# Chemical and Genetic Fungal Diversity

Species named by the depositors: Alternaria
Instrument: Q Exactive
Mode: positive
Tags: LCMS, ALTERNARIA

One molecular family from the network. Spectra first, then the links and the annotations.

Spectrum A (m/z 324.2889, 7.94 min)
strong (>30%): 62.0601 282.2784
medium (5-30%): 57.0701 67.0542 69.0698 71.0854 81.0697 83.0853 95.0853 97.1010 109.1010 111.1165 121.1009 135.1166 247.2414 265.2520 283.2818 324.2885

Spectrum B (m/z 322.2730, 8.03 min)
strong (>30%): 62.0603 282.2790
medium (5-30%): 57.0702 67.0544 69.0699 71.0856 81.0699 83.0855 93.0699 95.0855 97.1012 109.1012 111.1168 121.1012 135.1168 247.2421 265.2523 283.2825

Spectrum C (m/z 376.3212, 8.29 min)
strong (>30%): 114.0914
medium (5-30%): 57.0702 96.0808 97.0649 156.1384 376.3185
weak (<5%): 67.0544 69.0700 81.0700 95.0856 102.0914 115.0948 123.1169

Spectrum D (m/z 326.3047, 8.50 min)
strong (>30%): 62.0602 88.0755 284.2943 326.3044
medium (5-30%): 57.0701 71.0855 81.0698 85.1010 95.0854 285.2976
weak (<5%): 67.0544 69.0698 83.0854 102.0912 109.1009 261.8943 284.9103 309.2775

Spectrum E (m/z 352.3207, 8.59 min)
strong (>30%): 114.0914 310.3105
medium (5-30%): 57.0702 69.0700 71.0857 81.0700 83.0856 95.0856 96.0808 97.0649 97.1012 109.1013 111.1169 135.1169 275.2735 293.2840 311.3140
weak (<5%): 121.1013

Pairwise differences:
A = B +H2 (2.0159)
E = A +C2H4 (28.0318)
E = D +C2H2 (26.0161)
C = E +C2 (24.0005)

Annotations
A: Level 3: NAE 18:2 | C20H37NO2 | [M+H]+.
B: [M+H]+ of NAE 18:3, C20H35NO2 (rule-based lipid annotation).
E: Composition C22H42NO2+; not identified further.
D: Lipid: NAE 18:1 (C20H39NO2, [M+H]+).
C: Composition C24H42NO2+; not identified further. Estimated probability 0.95.
